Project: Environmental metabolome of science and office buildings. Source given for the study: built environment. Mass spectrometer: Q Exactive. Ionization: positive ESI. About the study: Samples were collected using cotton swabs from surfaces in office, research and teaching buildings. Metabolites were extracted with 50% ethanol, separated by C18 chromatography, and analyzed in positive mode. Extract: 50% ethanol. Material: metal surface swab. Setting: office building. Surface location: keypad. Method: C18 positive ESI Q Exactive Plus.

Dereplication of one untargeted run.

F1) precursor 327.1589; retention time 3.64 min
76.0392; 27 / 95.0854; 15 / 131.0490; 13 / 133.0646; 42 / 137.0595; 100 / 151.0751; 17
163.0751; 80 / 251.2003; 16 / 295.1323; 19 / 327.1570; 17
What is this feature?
The ion is C20H23O4+. (p = 1.00).
Peak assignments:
  m/z 95.0854 C7H11+
  m/z 131.0490 C9H7O+
  m/z 133.0646 C9H9O+
  m/z 137.0595 C8H9O2+
  m/z 151.0751 C9H11O2+
  m/z 163.0751 C10H11O2+
  m/z 295.1323 C19H19O3+ loss of CH4O
  m/z 327.1570 C20H23O4+ (precursor)

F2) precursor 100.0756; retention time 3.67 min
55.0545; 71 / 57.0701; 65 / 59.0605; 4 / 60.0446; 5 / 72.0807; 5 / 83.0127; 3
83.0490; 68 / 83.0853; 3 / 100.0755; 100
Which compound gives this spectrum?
The ion is C5H10NO+. (p = 1.00).
Peak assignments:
  m/z 55.0545 C4H7+ loss of CH3NO
  m/z 57.0701 C4H9+ loss of HNCO
  m/z 60.0446 C2H6NO+ loss of C3H4
  m/z 72.0807 C4H10N+ loss of CO
  m/z 83.0490 C5H7O+ loss of NH3
  m/z 100.0755 C5H10NO+ (precursor)

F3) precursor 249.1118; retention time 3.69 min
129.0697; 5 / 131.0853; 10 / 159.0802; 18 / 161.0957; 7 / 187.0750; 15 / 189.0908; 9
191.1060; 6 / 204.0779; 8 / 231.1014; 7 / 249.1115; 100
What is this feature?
The ion is C14H17O4+. (p = 1.00).
Peak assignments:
  m/z 129.0697 C10H9+
  m/z 131.0853 C10H11+
  m/z 159.0802 C11H11O+ loss of C3H6O3
  m/z 161.0957 C11H13O+ loss of C3H4O3
  m/z 187.0750 C12H11O2+ loss of C2H6O2
  m/z 189.0908 C12H13O2+ loss of C2H4O2
  m/z 191.1060 C12H15O2+ loss of C2H2O2
  m/z 204.0779 C12H12O3+•
  m/z 231.1014 C14H15O3+ loss of H2O
  m/z 249.1115 C14H17O4+ (precursor)

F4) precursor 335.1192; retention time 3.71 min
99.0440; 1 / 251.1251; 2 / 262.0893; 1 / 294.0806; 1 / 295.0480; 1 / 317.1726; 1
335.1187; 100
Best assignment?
Not annotated.

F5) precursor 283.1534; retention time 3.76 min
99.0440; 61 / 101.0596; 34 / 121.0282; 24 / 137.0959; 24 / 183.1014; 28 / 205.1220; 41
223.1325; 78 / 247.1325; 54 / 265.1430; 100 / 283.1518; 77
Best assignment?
Not annotated.

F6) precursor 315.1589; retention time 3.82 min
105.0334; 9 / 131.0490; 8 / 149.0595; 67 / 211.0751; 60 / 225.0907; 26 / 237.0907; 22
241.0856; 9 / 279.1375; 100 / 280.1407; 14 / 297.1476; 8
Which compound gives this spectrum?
The ion is C19H23O4+. (p = 1.00).
Peak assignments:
  m/z 105.0334 C7H5O+
  m/z 131.0490 C9H7O+
  m/z 149.0595 C9H9O2+
  m/z 211.0751 C14H11O2+
  m/z 225.0907 C15H13O2+ loss of C4H10O2
  m/z 237.0907 C16H13O2+ loss of C3H10O2
  m/z 241.0856 C15H13O3+ loss of C4H10O
  m/z 279.1375 C19H19O2+ loss of 2 H2O
  m/z 297.1476 C19H21O3+ loss of H2O

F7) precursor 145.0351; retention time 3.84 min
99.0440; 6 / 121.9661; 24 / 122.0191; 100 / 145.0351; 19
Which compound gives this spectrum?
Unknown.

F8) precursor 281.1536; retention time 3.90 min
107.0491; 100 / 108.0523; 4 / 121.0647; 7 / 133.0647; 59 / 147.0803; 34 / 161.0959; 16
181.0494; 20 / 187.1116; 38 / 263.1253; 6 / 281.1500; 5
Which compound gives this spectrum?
The ion is C19H21O2+. (p = 0.98).
Peak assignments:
  m/z 107.0491 C7H7O+
  m/z 121.0647 C8H9O+
  m/z 133.0647 C9H9O+
  m/z 147.0803 C10H11O+
  m/z 161.0959 C11H13O+
  m/z 187.1116 C13H15O+ loss of C6H6O
  m/z 281.1500 C19H21O2+ (precursor)

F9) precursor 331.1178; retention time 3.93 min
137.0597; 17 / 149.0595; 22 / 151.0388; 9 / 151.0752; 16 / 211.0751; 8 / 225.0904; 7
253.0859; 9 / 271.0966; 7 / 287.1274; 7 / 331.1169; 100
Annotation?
The ion is C18H19O6+. (p = 0.98).
Peak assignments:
  m/z 137.0597 C8H9O2+
  m/z 149.0595 C9H9O2+
  m/z 151.0388 C8H7O3+
  m/z 151.0752 C9H11O2+
  m/z 211.0751 C14H11O2+
  m/z 225.0904 C15H13O2+
  m/z 253.0859 C16H13O3+ loss of C2H6O3
  m/z 271.0966 C16H15O4+ loss of C2H4O2
  m/z 287.1274 C17H19O4+ loss of CO2
  m/z 331.1169 C18H19O6+ (precursor)

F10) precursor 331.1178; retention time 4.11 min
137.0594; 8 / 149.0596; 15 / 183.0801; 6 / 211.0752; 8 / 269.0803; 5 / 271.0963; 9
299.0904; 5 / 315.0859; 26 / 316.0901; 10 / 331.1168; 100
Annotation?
Ion C18H19O6+, likely [M+H]+ of C18H18O6; structure open. (p = 0.91).
Peak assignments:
  m/z 137.0594 C8H9O2+
  m/z 149.0596 C9H9O2+
  m/z 183.0801 C13H11O+
  m/z 211.0752 C14H11O2+
  m/z 269.0803 C16H13O4+ loss of C2H6O2
  m/z 271.0963 C16H15O4+ loss of C2H4O2
  m/z 299.0904 C17H15O5+ loss of CH4O
  m/z 315.0859 C17H15O6+ loss of CH4
  m/z 331.1168 C18H19O6+ (precursor)

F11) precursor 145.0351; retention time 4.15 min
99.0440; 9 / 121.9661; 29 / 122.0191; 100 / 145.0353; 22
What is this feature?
No annotation.

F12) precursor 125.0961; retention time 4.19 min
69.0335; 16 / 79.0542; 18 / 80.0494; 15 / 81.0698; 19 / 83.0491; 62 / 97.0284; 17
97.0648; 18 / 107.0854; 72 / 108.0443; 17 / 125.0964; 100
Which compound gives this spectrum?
The ion is C8H13O+. (p = 1.00).
Peak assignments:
  m/z 69.0335 C4H5O+ loss of C4H8
  m/z 79.0542 C6H7+ loss of C2H6O
  m/z 81.0698 C6H9+ loss of C2H4O
  m/z 83.0491 C5H7O+ loss of C3H6
  m/z 97.0648 C6H9O+ loss of C2H4
  m/z 107.0854 C8H11+ loss of H2O
  m/z 125.0964 C8H13O+ (precursor)

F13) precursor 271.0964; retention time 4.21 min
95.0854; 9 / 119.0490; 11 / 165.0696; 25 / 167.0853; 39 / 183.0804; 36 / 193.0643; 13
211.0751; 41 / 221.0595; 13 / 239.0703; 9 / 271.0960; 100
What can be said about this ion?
The ion is C16H15O4+. Class: Stilbenes. (p = 1.00).
Peak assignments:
  m/z 119.0490 C8H7O+
  m/z 165.0696 C13H9+
  m/z 167.0853 C13H11+
  m/z 183.0804 C13H11O+ loss of C3H4O3
  m/z 193.0643 C14H9O+ loss of C2H6O3
  m/z 211.0751 C14H11O2+ loss of C2H4O2
  m/z 221.0595 C15H9O2+ loss of CH6O2
  m/z 239.0703 C15H11O3+ loss of CH4O
  m/z 271.0960 C16H15O4+ (precursor)

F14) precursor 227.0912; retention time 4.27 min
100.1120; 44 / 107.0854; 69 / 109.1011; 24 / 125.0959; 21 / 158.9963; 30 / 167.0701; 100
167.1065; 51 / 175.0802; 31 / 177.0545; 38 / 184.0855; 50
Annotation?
The ion is C11H15O5+. (p = 0.97).
Peak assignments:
  m/z 107.0854 C8H11+
  m/z 109.1011 C8H13+
  m/z 125.0959 C8H13O+
  m/z 167.0701 C9H11O3+ loss of C2H4O2
  m/z 177.0545 C10H9O3+ loss of CH6O2

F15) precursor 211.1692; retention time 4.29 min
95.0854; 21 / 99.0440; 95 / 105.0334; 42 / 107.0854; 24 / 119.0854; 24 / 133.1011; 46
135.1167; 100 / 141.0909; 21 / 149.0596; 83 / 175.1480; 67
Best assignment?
Ion C13H23O2+, likely [M+H]+ of C13H22O2; structure open. (p = 0.99).
Peak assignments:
  m/z 95.0854 C7H11+
  m/z 99.0440 C5H7O2+
  m/z 107.0854 C8H11+
  m/z 133.1011 C10H13+ loss of C3H10O2
  m/z 135.1167 C10H15+ loss of C3H8O2
  m/z 141.0909 C8H13O2+ loss of C5H10
  m/z 175.1480 C13H19+ loss of 2 H2O

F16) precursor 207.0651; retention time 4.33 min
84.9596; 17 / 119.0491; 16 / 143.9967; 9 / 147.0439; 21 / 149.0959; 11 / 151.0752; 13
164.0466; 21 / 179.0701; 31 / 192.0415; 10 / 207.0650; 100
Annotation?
The ion is C11H11O4+. (p = 1.00).
Peak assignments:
  m/z 119.0491 C8H7O+ loss of C3H4O3
  m/z 147.0439 C9H7O2+ loss of C2H4O2
  m/z 151.0752 C9H11O2+ loss of C2O2
  m/z 164.0466 C9H8O3+•
  m/z 179.0701 C10H11O3+ loss of CO
  m/z 192.0415 C10H8O4+•
  m/z 207.0650 C11H11O4+ (precursor)

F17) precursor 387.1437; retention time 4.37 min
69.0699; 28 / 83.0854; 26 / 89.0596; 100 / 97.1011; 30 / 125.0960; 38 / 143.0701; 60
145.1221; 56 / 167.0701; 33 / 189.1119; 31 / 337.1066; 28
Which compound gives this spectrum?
Ion formula probably C21H23O7+. (p = 0.81).
Peak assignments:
  m/z 69.0699 C5H9+
  m/z 83.0854 C6H11+
  m/z 89.0596 C4H9O2+
  m/z 97.1011 C7H13+
  m/z 125.0960 C8H13O+
  m/z 143.0701 C7H11O3+
  m/z 167.0701 C9H11O3+
  m/z 189.1119 C9H17O4+
  m/z 337.1066 C20H17O5+ loss of CH6O2

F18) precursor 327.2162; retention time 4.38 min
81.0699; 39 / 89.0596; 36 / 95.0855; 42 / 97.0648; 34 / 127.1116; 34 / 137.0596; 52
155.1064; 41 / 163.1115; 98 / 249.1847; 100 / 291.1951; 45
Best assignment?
The ion is C18H31O5+. (p = 0.93).
Peak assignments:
  m/z 81.0699 C6H9+
  m/z 95.0855 C7H11+
  m/z 97.0648 C6H9O+
  m/z 127.1116 C8H15O+
  m/z 137.0596 C8H9O2+
  m/z 155.1064 C9H15O2+
  m/z 163.1115 C11H15O+
  m/z 249.1847 C16H25O2+ loss of C2H6O3
  m/z 291.1951 C18H27O3+ loss of 2 H2O

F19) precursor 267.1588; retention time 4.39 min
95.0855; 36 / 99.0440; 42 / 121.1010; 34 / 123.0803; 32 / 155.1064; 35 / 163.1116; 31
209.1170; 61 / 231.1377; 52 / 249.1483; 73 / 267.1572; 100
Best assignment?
No confident match or formula.

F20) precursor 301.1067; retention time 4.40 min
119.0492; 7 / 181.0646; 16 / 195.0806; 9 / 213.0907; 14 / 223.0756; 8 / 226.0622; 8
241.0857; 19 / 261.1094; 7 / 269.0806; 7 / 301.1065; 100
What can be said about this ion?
Ion C17H17O5+, likely [M+H]+ of C17H16O5; structure open. (p = 0.95).
Peak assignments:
  m/z 119.0492 C8H7O+
  m/z 181.0646 C13H9O+
  m/z 195.0806 C14H11O+
  m/z 213.0907 C14H13O2+ loss of C3H4O3
  m/z 223.0756 C15H11O2+ loss of C2H6O3
  m/z 226.0622 C14H10O3+•
  m/z 241.0857 C15H13O3+ loss of C2H4O2
  m/z 269.0806 C16H13O4+ loss of CH4O
  m/z 301.1065 C17H17O5+ (precursor)

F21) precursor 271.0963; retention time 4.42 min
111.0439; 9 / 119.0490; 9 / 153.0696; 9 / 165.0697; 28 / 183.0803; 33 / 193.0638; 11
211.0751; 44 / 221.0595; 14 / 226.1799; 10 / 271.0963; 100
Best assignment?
The ion is C16H15O4+. Class: Stilbenes. May be an in-source fragment. (p = 1.00).
Peak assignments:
  m/z 111.0439 C6H7O2+
  m/z 119.0490 C8H7O+
  m/z 153.0696 C12H9+
  m/z 165.0697 C13H9+
  m/z 183.0803 C13H11O+ loss of C3H4O3
  m/z 193.0638 C14H9O+ loss of C2H6O3
  m/z 211.0751 C14H11O2+ loss of C2H4O2
  m/z 221.0595 C15H9O2+ loss of CH6O2
  m/z 271.0963 C16H15O4+ (precursor)

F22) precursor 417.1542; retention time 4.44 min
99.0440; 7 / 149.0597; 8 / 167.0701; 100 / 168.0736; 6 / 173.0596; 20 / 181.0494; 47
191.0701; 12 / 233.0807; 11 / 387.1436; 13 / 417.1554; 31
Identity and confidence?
The ion is C22H25O8+. (p = 0.97).
Peak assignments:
  m/z 99.0440 C5H7O2+
  m/z 149.0597 C9H9O2+
  m/z 167.0701 C9H11O3+
  m/z 173.0596 C11H9O2+
  m/z 181.0494 C9H9O4+
  m/z 191.0701 C11H11O3+
  m/z 233.0807 C13H13O4+
  m/z 387.1436 C21H23O7+ loss of CH2O
  m/z 417.1554 C22H25O8+ (precursor)

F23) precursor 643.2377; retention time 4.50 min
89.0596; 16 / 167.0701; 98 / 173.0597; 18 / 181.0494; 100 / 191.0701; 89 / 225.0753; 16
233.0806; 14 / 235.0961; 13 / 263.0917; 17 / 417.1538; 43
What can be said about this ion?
Ion C33H39O13+, likely [M+H]+ of C33H38O13; structure open. Class: Furanoid lignans. (p = 0.88).
Peak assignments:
  m/z 89.0596 C4H9O2+
  m/z 167.0701 C9H11O3+
  m/z 173.0597 C11H9O2+
  m/z 181.0494 C9H9O4+
  m/z 191.0701 C11H11O3+
  m/z 225.0753 C11H13O5+
  m/z 233.0806 C13H13O4+
  m/z 235.0961 C13H15O4+
  m/z 263.0917 C14H15O5+
  m/z 417.1538 C22H25O8+

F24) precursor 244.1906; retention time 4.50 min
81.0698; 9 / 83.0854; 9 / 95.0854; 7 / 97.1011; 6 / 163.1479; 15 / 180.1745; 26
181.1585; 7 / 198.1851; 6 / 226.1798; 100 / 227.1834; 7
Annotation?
Ion C13H26NO3+, likely [M+H]+ of C13H25NO3; structure open. Class: Fatty Acyls. (p = 0.99).
Peak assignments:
  m/z 81.0698 C6H9+
  m/z 83.0854 C6H11+
  m/z 95.0854 C7H11+
  m/z 97.1011 C7H13+
  m/z 163.1479 C12H19+ loss of CH7NO3
  m/z 180.1745 C12H22N+ loss of CH2O2 + H2O
  m/z 181.1585 C12H21O+ loss of CH5NO2
  m/z 198.1851 C12H24NO+ loss of CH2O2
  m/z 226.1798 C13H24NO2+ loss of H2O
Structure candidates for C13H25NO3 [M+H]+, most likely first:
  13-amino-13-oxotridecanoic acid, NC(=O)CCCCCCCCCCCC(=O)O (in silico) 0.21
  other 0.79

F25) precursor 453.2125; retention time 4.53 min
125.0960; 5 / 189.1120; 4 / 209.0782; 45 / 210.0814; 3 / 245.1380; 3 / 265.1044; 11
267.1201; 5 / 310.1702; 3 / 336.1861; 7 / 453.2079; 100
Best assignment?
Unknown.

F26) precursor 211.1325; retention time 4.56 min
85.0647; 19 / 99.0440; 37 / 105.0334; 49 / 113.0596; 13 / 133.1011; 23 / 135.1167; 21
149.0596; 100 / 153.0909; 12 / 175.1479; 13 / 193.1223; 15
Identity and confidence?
The ion is C12H19O3+. (p = 1.00).
Peak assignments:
  m/z 85.0647 C5H9O+
  m/z 99.0440 C5H7O2+
  m/z 105.0334 C7H5O+
  m/z 113.0596 C6H9O2+ loss of C6H10O
  m/z 133.1011 C10H13+ loss of C2H6O3
  m/z 135.1167 C10H15+ loss of C2H4O3
  m/z 149.0596 C9H9O2+ loss of C3H10O
  m/z 153.0909 C9H13O2+ loss of C3H6O
  m/z 193.1223 C12H17O2+ loss of H2O

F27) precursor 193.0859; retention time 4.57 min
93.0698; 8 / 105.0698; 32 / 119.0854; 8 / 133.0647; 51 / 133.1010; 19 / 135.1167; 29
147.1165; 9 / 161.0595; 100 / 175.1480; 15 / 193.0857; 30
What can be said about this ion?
The ion is C11H13O3+. (p = 1.00).
Peak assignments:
  m/z 93.0698 C7H9+
  m/z 105.0698 C8H9+ loss of C3H4O3
  m/z 119.0854 C9H11+ loss of C2H2O3
  m/z 133.0647 C9H9O+ loss of C2H4O2
  m/z 161.0595 C10H9O2+ loss of CH4O
  m/z 193.0857 C11H13O3+ (precursor)

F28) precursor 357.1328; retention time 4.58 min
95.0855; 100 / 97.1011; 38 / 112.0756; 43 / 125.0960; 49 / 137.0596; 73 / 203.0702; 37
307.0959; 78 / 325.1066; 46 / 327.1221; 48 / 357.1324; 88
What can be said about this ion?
The ion is C20H21O6+. (p = 1.00).
Peak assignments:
  m/z 95.0855 C7H11+
  m/z 97.1011 C7H13+
  m/z 125.0960 C8H13O+
  m/z 137.0596 C8H9O2+
  m/z 203.0702 C12H11O3+
  m/z 307.0959 C19H15O4+ loss of CH6O2
  m/z 325.1066 C19H17O5+ loss of CH4O
  m/z 327.1221 C19H19O5+ loss of CH2O
  m/z 357.1324 C20H21O6+ (precursor)
Structure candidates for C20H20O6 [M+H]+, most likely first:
  Balanophonin, COc1cc(C2Oc3c(OC)cc(C=CC=O)cc3C2CO)ccc1O 0.10
  other 0.90

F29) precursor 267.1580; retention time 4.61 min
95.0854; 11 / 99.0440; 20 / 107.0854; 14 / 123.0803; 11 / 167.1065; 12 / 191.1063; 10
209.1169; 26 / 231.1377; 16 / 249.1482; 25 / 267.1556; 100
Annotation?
No confident match or formula.

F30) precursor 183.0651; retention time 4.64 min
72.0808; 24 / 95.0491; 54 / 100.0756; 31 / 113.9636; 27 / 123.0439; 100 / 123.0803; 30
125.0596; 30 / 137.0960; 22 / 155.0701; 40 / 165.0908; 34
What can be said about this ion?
Ion C9H11O4+, likely [M+H]+ of C9H10O4; structure open. (p = 0.90).
Peak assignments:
  m/z 95.0491 C6H7O+ loss of C3H4O3
  m/z 123.0439 C7H7O2+ loss of C2H4O2
  m/z 125.0596 C7H9O2+ loss of C2H2O2
  m/z 155.0701 C8H11O3+ loss of CO
Structure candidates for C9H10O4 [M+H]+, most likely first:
  Syringaldehyde, COc1cc(C=O)cc(OC)c1O 0.26
  methyl 3,9-dioxatricyclo[6.1.0.02,4]non-6-ene-4-carboxylate, COC(=O)C12CC=CC3OC3C1O2 0.05
  other 0.69
